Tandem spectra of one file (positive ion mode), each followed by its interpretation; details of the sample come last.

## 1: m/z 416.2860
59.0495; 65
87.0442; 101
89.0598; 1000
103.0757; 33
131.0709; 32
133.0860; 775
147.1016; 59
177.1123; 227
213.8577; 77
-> Ion C18H42NO9+, likely [M+NH4]+ of C18H38O9; structure open. Class: Organooxygen compounds. Confidence 0.97. Elutes at 1.6 min.
Annotated peaks: m/z 177.1123 C8H17O4+; m/z 147.1016 C7H15O3+; m/z 133.0860 C6H13O3+; m/z 89.0598 C4H9O2+; m/z 87.0442 C4H7O2+; m/z 59.0495 C3H7O+
Ranked candidates for C18H38O9 [M+NH4]+: 13% CC(O)COC(C)COCCOCCOCCOCCOCCOCCO (in silico); 5% COCCOCCOCCOCCOCCOCCOCCOCCCO; 5% COCCOCCOCCOCCOCCOCCOCCOCCOC; 3% CC(CO)OCC(C)OCCOCCOCCOCCOCCOCCO (in silico); 74% not listed

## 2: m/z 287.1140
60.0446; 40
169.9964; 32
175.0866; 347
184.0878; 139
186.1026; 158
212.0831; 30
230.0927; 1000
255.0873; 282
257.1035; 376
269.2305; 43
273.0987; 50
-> Ion C14H15N4O3+; neutral C14H14N4O3, RDBE 10; structure open. Elutes at 1.6 min.
Annotated peaks: m/z 273.0987 C13H13N4O3+ (loss of CH2); m/z 257.1035 C13H13N4O2+ (loss of CH2O); m/z 255.0873 C13H11N4O2+ (loss of CH4O); m/z 230.0927 C12H12N3O2+ (loss of C2H3NO); m/z 186.1026 C11H12N3+; m/z 184.0878 C11H10N3+; m/z 175.0866 C10H11N2O+; m/z 60.0446 C2H6NO+

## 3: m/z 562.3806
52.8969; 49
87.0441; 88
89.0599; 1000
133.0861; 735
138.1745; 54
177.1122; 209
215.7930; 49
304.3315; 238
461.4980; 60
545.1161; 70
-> Ion C25H56NO12+, likely [M+NH4]+ of C25H52O12; structure open. Class: Organooxygen compounds. Confidence 0.95. Elutes at 1.6 min.
Annotated peaks: m/z 177.1122 C8H17O4+; m/z 133.0861 C6H13O3+; m/z 89.0599 C4H9O2+; m/z 87.0441 C4H7O2+
Ranked candidates for C25H52O12 [M+NH4]+: 6% CC(C)OCCOCCOCCOCCOCCOCCOCCOCCOCCOCCOCCO; 5% CCOCCOCCOCCOCCOCCOCCOCCOCCOCCOCCOCCOC; 4% CC(COCCOCCOCCOCCOCCO)OCC(C)OCC(C)OCCOCCOCCO (in silico); 85% not listed

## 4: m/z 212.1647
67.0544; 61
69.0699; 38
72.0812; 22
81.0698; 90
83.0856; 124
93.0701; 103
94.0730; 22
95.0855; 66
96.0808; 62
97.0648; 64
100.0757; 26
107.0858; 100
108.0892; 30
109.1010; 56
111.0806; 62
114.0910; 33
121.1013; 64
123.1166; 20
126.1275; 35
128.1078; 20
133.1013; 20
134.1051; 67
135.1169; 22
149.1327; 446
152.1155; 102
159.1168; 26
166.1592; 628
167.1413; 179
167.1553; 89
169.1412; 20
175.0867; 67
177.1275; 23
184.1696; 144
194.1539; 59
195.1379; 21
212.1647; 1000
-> The ion is C12H22NO2+. Confidence 1.00. Elutes at 1.6 min.
Annotated peaks: m/z 212.1647 C12H22NO2+ (precursor); m/z 194.1539 C12H20NO+ (loss of H2O); m/z 184.1696 C11H22NO+ (loss of CO); m/z 166.1592 C11H20N+ (loss of CH2O2); m/z 159.1168 C12H15+ (loss of 2 H2O + NH3); m/z 149.1327 C11H17+ (loss of CH5NO2); m/z 126.1275 C8H16N+ (loss of C4H6O2); m/z 121.1013 C9H13+ (loss of C3H9NO2); m/z 114.0910 C6H12NO+ (loss of C6H10O); m/z 111.0806 C7H11O+; m/z 109.1010 C8H13+; m/z 107.0858 C8H11+; m/z 100.0757 C5H10NO+; m/z 97.0648 C6H9O+; m/z 96.0808 C6H10N+; m/z 95.0855 C7H11+; m/z 93.0701 C7H9+; m/z 83.0856 C6H11+; m/z 81.0698 C6H9+; m/z 69.0699 C5H9+; m/z 67.0544 C5H7+

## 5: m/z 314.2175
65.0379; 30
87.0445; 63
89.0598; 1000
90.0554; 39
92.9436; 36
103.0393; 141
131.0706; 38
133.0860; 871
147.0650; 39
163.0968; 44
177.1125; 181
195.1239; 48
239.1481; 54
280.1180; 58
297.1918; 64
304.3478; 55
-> Ion C13H32NO7+, likely [M+NH4]+ of C13H28O7; structure open. Class: Organooxygen compounds. Confidence 0.97. Elutes at 1.6 min.
Annotated peaks: m/z 297.1918 C13H29O7+ (loss of NH3); m/z 239.1481 C10H23O6+ (loss of C3H9NO); m/z 195.1239 C8H19O5+; m/z 163.0968 C7H15O4+; m/z 133.0860 C6H13O3+; m/z 103.0393 C4H7O3+; m/z 89.0598 C4H9O2+; m/z 87.0445 C4H7O2+
Ranked candidates for C13H28O7 [M+NH4]+: 30% hexaethylene glycol monomethyl ether, COCCOCCOCCOCCOCCOCCO; 25% OCCCOCCOCCOCCOCCOCCO; 7% CC(O)COCCOCCOCCOCCOCCO; 38% not listed

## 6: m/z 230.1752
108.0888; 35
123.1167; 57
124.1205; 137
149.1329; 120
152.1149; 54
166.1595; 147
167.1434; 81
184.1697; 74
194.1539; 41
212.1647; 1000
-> Ion C12H24NO3+, likely [M+H]+ of C12H23NO3; structure open. Class: Fatty Acyls. Confidence 0.94. Elutes at 1.6 min.
Annotated peaks: m/z 212.1647 C12H22NO2+ (loss of H2O); m/z 194.1539 C12H20NO+ (loss of 2 H2O); m/z 184.1697 C11H22NO+ (loss of CH2O2); m/z 167.1434 C11H19O+ (loss of CH5NO2); m/z 166.1595 C11H20N+ (loss of CH2O2 + H2O); m/z 149.1329 C11H17+ (loss of CH7NO3); m/z 123.1167 C9H15+
Ranked candidates for C12H23NO3 [M+H]+: 21% 12-amino-12-oxododecanoic acid, NC(=O)CCCCCCCCCCC(=O)O (in silico); 79% not listed

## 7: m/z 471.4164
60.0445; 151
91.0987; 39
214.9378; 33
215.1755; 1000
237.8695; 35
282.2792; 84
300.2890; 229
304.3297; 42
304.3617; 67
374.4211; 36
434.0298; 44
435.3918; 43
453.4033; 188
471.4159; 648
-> Tentative composition C27H55N2O4+. Confidence 0.59. Elutes at 1.7 min.
Annotated peaks: m/z 471.4159 C27H55N2O4+ (precursor); m/z 453.4033 C27H53N2O3+ (loss of H2O); m/z 300.2890 C18H38NO2+; m/z 282.2792 C18H36NO+; m/z 215.1755 C11H23N2O2+; m/z 60.0445 C2H6NO+

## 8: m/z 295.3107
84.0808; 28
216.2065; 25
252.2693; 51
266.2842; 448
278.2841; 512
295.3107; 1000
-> The ion is C19H39N2+. Confidence 0.99. Elutes at 1.7 min.
Annotated peaks: m/z 295.3107 C19H39N2+ (precursor); m/z 278.2841 C19H36N+ (loss of NH3); m/z 266.2842 C18H36N+ (loss of CH3N); m/z 252.2693 C17H34N+ (loss of C2H5N); m/z 84.0808 C5H10N+

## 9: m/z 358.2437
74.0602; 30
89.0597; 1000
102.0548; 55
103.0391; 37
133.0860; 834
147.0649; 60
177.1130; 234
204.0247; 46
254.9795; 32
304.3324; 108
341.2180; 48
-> Ion C15H36NO8+, likely [M+NH4]+ of C15H32O8; structure open. Class: Organooxygen compounds. Confidence 0.97. Elutes at 1.7 min.
Annotated peaks: m/z 341.2180 C15H33O8+ (loss of NH3); m/z 177.1130 C8H17O4+; m/z 147.0649 C6H11O4+; m/z 133.0860 C6H13O3+; m/z 89.0597 C4H9O2+
Ranked candidates for C15H32O8 [M+NH4]+: 30% COCCOCCOCCOCCOCCOCCOCCO; 19% OCCCOCCOCCOCCOCCOCCOCCO; 17% CC(O)COCCOCCOCCOCCOCCOCCO; 3% CC(CO)OCCOCCOCCOCCOCCOCCO (in silico); 31% not listed

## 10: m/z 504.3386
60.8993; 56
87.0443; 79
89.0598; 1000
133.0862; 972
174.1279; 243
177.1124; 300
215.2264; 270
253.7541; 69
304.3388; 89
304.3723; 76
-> The ion is C22H50NO11+. Class: Organooxygen compounds. Confidence 0.97. Elutes at 1.7 min.
Annotated peaks: m/z 177.1124 C8H17O4+; m/z 174.1279 C12H16N+; m/z 133.0862 C6H13O3+; m/z 89.0598 C4H9O2+; m/z 87.0443 C4H7O2+

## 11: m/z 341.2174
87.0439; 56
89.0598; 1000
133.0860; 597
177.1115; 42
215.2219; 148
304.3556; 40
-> Ion C15H33O8+, likely [M+H]+ of C15H32O8; structure open. Class: Organooxygen compounds. Confidence 0.97. Elutes at 1.7 min.
Annotated peaks: m/z 177.1115 C8H17O4+; m/z 133.0860 C6H13O3+; m/z 89.0598 C4H9O2+; m/z 87.0439 C4H7O2+
Ranked candidates for C15H32O8 [M+H]+: 26% CC(O)COCCOCCOCCOCCOCCOCCO; 21% COCCOCCOCCOCCOCCOCCOCCO; 10% OCCCOCCOCCOCCOCCOCCOCCO; 8% CC(CO)OCCOCCOCCOCCOCCOCCO (in silico); 35% not listed

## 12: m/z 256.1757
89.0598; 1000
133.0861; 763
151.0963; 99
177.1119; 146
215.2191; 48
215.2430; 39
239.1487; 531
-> Best structure, with high confidence: pentaethylene glycol, OCCOCCOCCOCCOCCO (C10H22O6, [M+NH4]+). Class: Organooxygen compounds. Confidence 0.91. Elutes at 1.7 min.
Annotated peaks: m/z 239.1487 C10H23O6+ (loss of NH3); m/z 177.1119 C8H17O4+ (*CCOCCOCCOCCO); m/z 151.0963 C6H15O4+ (*OCCOCCOCCO); m/z 133.0861 C6H13O3+ (*CCOCCOCCO); m/z 89.0598 C4H9O2+ (*CCOCCO)
Ranked candidates for C10H22O6 [M+NH4]+: 91% pentaethylene glycol, OCCOCCOCCOCCOCCO; 9% not listed

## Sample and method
Sample origin: Komagataella phaffii
Mass spectrometer: Q Exactive HF
Material: yeast cells lipid extract
Method: 2D HILIC-RP LC-MS/MS, positive mode, Q Exactive HF, data-dependent
Title: Komagataella phaffii lipids 2D RP HILIC
Tags: yeast, RP, HILIC, lipids
